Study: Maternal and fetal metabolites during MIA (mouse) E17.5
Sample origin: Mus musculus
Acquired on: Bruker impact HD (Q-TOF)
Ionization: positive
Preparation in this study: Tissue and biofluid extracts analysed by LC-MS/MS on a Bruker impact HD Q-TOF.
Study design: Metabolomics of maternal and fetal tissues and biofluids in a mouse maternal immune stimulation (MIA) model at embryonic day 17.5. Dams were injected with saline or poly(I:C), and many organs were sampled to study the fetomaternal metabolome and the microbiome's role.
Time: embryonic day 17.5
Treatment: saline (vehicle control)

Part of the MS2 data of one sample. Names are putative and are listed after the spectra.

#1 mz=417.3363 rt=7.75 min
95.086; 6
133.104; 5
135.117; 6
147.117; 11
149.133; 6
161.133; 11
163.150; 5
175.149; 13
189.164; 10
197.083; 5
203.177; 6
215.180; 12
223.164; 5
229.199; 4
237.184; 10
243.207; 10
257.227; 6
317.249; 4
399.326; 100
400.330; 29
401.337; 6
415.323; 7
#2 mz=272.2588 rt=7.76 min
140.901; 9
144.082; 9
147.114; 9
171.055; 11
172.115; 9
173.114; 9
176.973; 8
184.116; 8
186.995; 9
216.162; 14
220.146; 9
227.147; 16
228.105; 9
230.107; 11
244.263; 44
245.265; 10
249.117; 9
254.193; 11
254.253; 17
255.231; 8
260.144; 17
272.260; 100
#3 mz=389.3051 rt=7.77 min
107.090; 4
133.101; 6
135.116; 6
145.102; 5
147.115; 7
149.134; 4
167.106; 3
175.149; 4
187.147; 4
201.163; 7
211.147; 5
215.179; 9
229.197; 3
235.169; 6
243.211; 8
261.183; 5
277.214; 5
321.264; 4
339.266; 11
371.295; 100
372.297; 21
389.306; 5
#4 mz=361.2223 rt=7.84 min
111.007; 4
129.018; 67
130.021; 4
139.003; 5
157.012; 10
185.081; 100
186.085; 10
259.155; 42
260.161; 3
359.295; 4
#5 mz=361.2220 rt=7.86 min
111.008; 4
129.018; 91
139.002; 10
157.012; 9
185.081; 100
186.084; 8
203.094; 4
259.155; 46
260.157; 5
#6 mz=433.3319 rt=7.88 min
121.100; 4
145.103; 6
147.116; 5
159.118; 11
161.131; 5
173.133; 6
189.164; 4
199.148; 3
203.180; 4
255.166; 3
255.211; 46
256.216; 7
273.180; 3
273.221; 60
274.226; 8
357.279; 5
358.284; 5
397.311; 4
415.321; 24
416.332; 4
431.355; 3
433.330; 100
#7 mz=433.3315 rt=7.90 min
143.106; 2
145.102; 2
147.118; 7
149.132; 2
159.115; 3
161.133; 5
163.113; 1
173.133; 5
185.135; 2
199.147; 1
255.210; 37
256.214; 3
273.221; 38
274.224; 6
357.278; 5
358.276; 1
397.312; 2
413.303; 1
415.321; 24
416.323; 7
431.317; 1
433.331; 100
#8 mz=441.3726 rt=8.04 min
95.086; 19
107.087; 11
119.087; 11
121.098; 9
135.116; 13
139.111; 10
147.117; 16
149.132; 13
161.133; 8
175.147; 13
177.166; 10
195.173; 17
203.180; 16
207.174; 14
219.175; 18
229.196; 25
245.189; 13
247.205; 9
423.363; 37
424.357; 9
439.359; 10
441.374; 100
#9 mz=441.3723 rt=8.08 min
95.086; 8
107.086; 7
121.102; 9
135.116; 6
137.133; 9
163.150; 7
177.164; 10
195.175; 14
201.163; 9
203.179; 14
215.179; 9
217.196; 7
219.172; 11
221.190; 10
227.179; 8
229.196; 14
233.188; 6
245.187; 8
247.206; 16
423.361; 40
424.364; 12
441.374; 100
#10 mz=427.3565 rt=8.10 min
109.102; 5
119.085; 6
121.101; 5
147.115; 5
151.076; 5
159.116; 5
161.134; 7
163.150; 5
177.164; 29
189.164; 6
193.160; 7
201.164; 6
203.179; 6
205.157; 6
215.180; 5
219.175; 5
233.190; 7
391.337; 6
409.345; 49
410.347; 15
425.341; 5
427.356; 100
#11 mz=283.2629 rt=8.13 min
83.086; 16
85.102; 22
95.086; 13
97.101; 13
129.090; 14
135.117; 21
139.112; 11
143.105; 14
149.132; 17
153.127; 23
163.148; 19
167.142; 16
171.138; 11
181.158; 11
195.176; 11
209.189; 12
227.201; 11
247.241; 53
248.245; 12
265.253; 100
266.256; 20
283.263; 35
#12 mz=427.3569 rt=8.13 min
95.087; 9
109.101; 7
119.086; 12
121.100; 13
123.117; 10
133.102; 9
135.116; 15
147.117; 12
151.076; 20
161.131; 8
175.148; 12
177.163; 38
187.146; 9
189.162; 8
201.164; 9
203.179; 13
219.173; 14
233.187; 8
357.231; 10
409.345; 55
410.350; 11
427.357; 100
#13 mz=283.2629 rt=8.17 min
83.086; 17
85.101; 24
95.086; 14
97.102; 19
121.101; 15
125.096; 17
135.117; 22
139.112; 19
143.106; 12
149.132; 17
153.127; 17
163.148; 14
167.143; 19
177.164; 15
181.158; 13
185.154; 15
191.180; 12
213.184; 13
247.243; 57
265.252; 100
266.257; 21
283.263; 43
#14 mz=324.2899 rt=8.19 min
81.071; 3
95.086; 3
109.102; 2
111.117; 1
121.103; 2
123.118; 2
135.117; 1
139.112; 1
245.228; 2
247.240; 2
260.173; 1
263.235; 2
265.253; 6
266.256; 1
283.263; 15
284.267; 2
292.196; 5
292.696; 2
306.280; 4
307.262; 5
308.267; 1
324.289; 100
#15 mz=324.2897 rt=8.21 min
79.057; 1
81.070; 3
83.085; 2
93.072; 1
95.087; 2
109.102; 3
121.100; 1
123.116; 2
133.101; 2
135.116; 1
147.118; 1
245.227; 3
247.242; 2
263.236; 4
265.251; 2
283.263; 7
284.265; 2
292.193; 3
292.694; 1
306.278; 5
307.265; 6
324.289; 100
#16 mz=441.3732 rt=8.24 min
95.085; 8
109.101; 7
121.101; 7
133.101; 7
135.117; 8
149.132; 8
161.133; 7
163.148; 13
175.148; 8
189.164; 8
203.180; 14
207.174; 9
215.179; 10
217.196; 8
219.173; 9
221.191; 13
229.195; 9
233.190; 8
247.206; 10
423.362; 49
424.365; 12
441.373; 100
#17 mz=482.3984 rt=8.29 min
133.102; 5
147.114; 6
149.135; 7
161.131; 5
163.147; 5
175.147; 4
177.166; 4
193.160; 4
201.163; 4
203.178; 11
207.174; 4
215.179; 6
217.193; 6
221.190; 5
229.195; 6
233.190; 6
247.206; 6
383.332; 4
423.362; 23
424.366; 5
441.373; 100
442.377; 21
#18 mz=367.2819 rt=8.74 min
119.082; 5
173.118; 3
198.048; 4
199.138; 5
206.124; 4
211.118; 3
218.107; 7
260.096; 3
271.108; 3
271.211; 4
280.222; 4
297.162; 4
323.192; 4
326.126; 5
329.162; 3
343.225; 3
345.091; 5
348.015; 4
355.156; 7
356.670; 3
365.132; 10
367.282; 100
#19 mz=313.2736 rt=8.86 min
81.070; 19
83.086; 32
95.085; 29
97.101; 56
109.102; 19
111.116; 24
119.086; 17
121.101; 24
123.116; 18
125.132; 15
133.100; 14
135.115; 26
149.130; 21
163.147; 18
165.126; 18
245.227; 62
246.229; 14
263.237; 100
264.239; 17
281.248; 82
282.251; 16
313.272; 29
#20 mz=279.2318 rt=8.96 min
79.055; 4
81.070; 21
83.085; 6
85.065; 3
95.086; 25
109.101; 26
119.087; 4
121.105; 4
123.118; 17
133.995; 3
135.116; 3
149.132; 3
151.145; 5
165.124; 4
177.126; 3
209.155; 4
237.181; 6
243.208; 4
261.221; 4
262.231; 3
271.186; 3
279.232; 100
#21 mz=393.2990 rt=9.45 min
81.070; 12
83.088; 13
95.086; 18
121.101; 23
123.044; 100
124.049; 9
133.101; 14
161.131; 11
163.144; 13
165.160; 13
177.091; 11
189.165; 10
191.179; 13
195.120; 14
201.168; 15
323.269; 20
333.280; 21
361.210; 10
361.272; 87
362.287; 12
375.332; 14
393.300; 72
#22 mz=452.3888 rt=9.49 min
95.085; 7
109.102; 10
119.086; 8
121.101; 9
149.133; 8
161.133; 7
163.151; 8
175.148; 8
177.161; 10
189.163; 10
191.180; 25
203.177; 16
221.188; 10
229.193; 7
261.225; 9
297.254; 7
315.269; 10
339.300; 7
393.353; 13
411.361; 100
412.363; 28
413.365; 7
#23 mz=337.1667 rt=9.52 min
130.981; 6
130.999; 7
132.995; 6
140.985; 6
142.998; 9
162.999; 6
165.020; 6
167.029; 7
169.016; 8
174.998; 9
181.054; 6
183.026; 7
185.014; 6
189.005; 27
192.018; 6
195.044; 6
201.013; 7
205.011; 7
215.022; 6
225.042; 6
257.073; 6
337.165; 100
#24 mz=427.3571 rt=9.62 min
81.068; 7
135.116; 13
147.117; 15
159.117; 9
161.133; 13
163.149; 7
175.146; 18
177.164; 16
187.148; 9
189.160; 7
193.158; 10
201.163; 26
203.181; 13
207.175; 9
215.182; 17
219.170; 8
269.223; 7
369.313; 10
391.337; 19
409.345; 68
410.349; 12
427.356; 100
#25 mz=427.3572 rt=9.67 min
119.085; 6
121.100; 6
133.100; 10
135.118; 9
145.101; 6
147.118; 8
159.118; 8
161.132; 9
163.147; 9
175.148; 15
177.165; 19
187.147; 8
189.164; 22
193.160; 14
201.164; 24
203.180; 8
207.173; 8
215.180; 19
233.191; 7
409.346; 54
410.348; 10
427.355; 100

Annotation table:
1 (417.3363): Ion formula C27H45O3+; adduct and structure open.
Peak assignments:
95.086: C7H11+
135.117: C10H15+
147.117: C11H15+
149.133: C11H17+
161.133: C12H17+
175.149: C13H19+
189.164: C14H21+
215.180: C16H23+
237.184: C15H25O2+
399.326: C27H43O2+
Candidates, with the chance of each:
0.15 3beta,7beta-Dihydroxy-5beta-cholestan-26-oic acid, CC(CCCC(C)C1CCC2C3C(O)CC4CC(O)CCC4(C)C3CCC12C)C(=O)O as [M+H-H2O]+
0.05 3beta,12alpha-Dihydroxy-5beta-cholestan-26-oic acid, CC(CCCC(C)C1CCC2C3CCC4CC(O)CCC4(C)C3CC(O)C12C)C(=O)O as [M+H-H2O]+
0.04 3-hydroxy-5-cholestenoic acid, CC(CCCC(C)C1CCC2C3CC=C4CC(O)CCC4(C)C3CCC12C)C(=O)O as [M+H]+
0.76 something else
2 (272.2588): No confident match or formula.
3 (389.3051): Ion formula C25H41O3+; adduct and structure open.
Peak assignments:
133.101: C10H13+
135.116: C10H15+
145.102: C11H13+
201.163: C15H21+
211.147: C16H19+
215.179: C16H23+
235.169: C15H23O2+
243.211: C18H27+
371.295: C25H39O2+
389.306: C25H41O3+ precursor
Candidates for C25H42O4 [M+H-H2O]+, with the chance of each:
0.23 Methyl Deoxycholate, COC(=O)CCC(C)C1CCC2C3CCC4CC(O)CCC4(C)C3CC(O)C12C
0.03 COC1CCC2(C)C(CCC3C2CC(O)C2(C)C(C(C)CCC(=O)O)CCC32)C1
0.74 something else
4 (361.2223): Tributyl citrate, C18H32O7, [M+H]+, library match (level 2). SMILES C(CCC)OC(=O)CC(O)(CC(=O)OCCCC)C(=O)OCCCC Regioisomers cannot be ruled out by MS2.
Peak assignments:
129.018: C5H5O4+
185.081: C9H13O4+
259.155: C13H23O5+
5 (361.2220): [M+H]+ of Tributyl citrate (C18H32O7); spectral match. CCCCOC(=O)CC(O)(CC(=O)OCCCC)C(=O)OCCCC.
Peak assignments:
111.008: C5H3O3+
129.018: C5H5O4+
185.081: C9H13O4+
259.155: C13H23O5+
6 (433.3319): Likely formula C27H44O4 ([M+H]+, ion C27H45O4+).
Peak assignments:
121.100: C9H13+
147.116: C11H15+
173.133: C13H17+
189.164: C14H21+
199.148: C15H19+
203.180: C15H23+
255.211: C19H27+
273.221: C19H29O+
357.279: C24H37O2+
397.311: C27H41O2+
415.321: C27H43O3+
433.330: C27H45O4+ precursor
7 (433.3315): Likely formula C27H44O4 ([M+H]+, ion C27H45O4+).
Peak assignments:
143.106: C8H15O2+
147.118: C11H15+
149.132: C11H17+
161.133: C12H17+
173.133: C13H17+
255.210: C19H27+
273.221: C19H29O+
357.278: C24H37O2+
415.321: C27H43O3+
433.331: C27H45O4+ precursor
8 (441.3726): Ion formula C30H49O2+; adduct and structure open.
Peak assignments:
95.086: C7H11+
135.116: C10H15+
139.111: C9H15O+
147.117: C11H15+
149.132: C11H17+
161.133: C12H17+
203.180: C15H23+
207.174: C14H23O+
219.175: C15H23O+
229.196: C17H25+
245.189: C17H25O+
247.205: C17H27O+
423.363: C30H47O+
441.374: C30H49O2+ precursor
9 (441.3723): Ion formula C30H49O2+; adduct and structure open.
Peak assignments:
95.086: C7H11+
107.086: C8H11+
121.102: C9H13+
135.116: C10H15+
137.133: C10H17+
177.164: C13H21+
195.175: C13H23O+
201.163: C15H21+
203.179: C15H23+
215.179: C16H23+
221.190: C15H25O+
227.179: C17H23+
229.196: C17H25+
247.206: C17H27O+
423.361: C30H47O+
441.374: C30H49O2+ precursor
10 (427.3565): Ion formula C29H47O2+; adduct and structure open.
Peak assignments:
109.102: C8H13+
119.085: C9H11+
121.101: C9H13+
151.076: C9H11O2+
177.164: C13H21+
189.164: C14H21+
201.164: C15H21+
203.179: C15H23+
215.180: C16H23+
219.175: C15H23O+
233.190: C16H25O+
391.337: C29H43+
409.345: C29H45O+
427.356: C29H47O2+ precursor
11 (283.2629): Ion formula C18H35O2+; adduct and structure open.
Peak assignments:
83.086: C6H11+
85.102: C6H13+
95.086: C7H11+
97.101: C7H13+
129.090: C7H13O2+
135.117: C10H15+
139.112: C9H15O+
149.132: C11H17+
153.127: C10H17O+
171.138: C10H19O2+
181.158: C12H21O+
209.189: C14H25O+
227.201: C14H27O2+
247.241: C18H31+
265.253: C18H33O+
283.263: C18H35O2+ precursor
12 (427.3569): Ion formula C29H47O2+; adduct and structure open.
Peak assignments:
109.101: C8H13+
119.086: C9H11+
123.117: C9H15+
133.102: C10H13+
135.116: C10H15+
147.117: C11H15+
175.148: C13H19+
177.163: C13H21+
201.164: C15H21+
203.179: C15H23+
409.345: C29H45O+
427.357: C29H47O2+ precursor
13 (283.2629): Ion formula C18H35O2+; adduct and structure open.
Peak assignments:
83.086: C6H11+
85.101: C6H13+
95.086: C7H11+
97.102: C7H13+
121.101: C9H13+
125.096: C8H13O+
135.117: C10H15+
139.112: C9H15O+
143.106: C8H15O2+
149.132: C11H17+
153.127: C10H17O+
167.143: C11H19O+
181.158: C12H21O+
185.154: C11H21O2+
213.184: C13H25O2+
247.243: C18H31+
265.252: C18H33O+
283.263: C18H35O2+ precursor
14 (324.2899): Ion formula C20H38NO2+; adduct and structure open.
Peak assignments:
95.086: C7H11+
109.102: C8H13+
111.117: C8H15+
123.118: C9H15+
135.117: C10H15+
139.112: C9H15O+
265.253: C18H33O+
283.263: C18H35O2+
306.280: C20H36NO+
307.262: C20H35O2+
324.289: C20H38NO2+ precursor
15 (324.2897): Ion formula C20H38NO2+; adduct and structure open.
Peak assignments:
81.070: C6H9+
83.085: C6H11+
109.102: C8H13+
121.100: C9H13+
133.101: C10H13+
245.227: C18H29+
247.242: C18H31+
263.236: C18H31O+
265.251: C18H33O+
283.263: C18H35O2+
306.278: C20H36NO+
324.289: C20H38NO2+ precursor
16 (441.3732): [M+H]+ of C30H48O2. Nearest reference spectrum Soyaspongenol C, CC1(C)C=CC2(C)CCC3(C)C(=CCC4C5(C)CCC(O)C(C)(CO)C5CCC43C)C2C1; the fit is partial, so an isomer is as likely. Possibly an in-source product of 17.
Peak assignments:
95.085: C7H11+
109.101: C8H13+
121.101: C9H13+
133.101: C10H13+
135.117: C10H15+
149.132: C11H17+
161.133: C12H17+
163.148: C12H19+
175.148: C13H19+
189.164: C14H21+
203.180: C15H23+
215.179: C16H23+
217.196: C16H25+
229.195: C17H25+
233.190: C16H25O+
247.206: C17H27O+
423.362: C30H47O+
441.373: C30H49O2+ precursor
17 (482.3984): Ion formula C32H52NO2+; adduct and structure open. This ion alone may not settle the call.
Peak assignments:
133.102: C10H13+
163.147: C12H19+
193.160: C13H21O+
201.163: C15H21+
207.174: C14H23O+
215.179: C16H23+
221.190: C15H25O+
229.195: C17H25+
233.190: C16H25O+
247.206: C17H27O+
423.362: C30H47O+
441.373: C30H49O2+
18 (367.2819): Not annotated.
19 (313.2736): Ion formula C19H37O3+; adduct and structure open.
Peak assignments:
81.070: C6H9+
83.086: C6H11+
95.085: C7H11+
97.101: C7H13+
109.102: C8H13+
119.086: C9H11+
121.101: C9H13+
123.116: C9H15+
125.132: C9H17+
163.147: C12H19+
245.227: C18H29+
263.237: C18H31O+
281.248: C18H33O2+
313.272: C19H37O3+ precursor
20 (279.2318): Ion formula C18H31O2+; adduct and structure open.
Peak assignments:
79.055: C6H7+
81.070: C6H9+
83.085: C6H11+
85.065: C5H9O+
95.086: C7H11+
109.101: C8H13+
123.118: C9H15+
135.116: C10H15+
149.132: C11H17+
261.221: C18H29O+
279.232: C18H31O2+ precursor
21 (393.2990): Ion formula C24H41O4+; adduct and structure open.
Peak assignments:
81.070: C6H9+
95.086: C7H11+
121.101: C9H13+
123.044: C7H7O2+
133.101: C10H13+
177.091: C11H13O2+
191.179: C14H23+
333.280: C22H37O2+
361.272: C23H37O3+
393.300: C24H41O4+ precursor
22 (452.3888): Ion formula C31H50NO+; adduct and structure open. This ion alone may not settle the call.
Peak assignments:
95.085: C7H11+
109.102: C8H13+
119.086: C9H11+
121.101: C9H13+
149.133: C11H17+
161.133: C12H17+
175.148: C13H19+
189.163: C14H21+
191.180: C14H23+
315.269: C22H35O+
393.353: C29H45+
411.361: C29H47O+
23 (337.1667): No annotation.
24 (427.3571): Ion formula C29H47O2+; adduct and structure open.
Peak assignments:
135.116: C10H15+
147.117: C11H15+
159.117: C12H15+
161.133: C12H17+
163.149: C12H19+
177.164: C13H21+
187.148: C14H19+
193.158: C13H21O+
201.163: C15H21+
207.175: C14H23O+
409.345: C29H45O+
427.356: C29H47O2+ precursor
25 (427.3572): Ion formula C29H47O2+; adduct and structure open.
Peak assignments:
119.085: C9H11+
121.100: C9H13+
133.100: C10H13+
135.118: C10H15+
145.101: C11H13+
159.118: C12H15+
161.132: C12H17+
175.148: C13H19+
187.147: C14H19+
189.164: C14H21+
201.164: C15H21+
203.180: C15H23+
215.180: C16H23+
409.346: C29H45O+
427.355: C29H47O2+ precursor
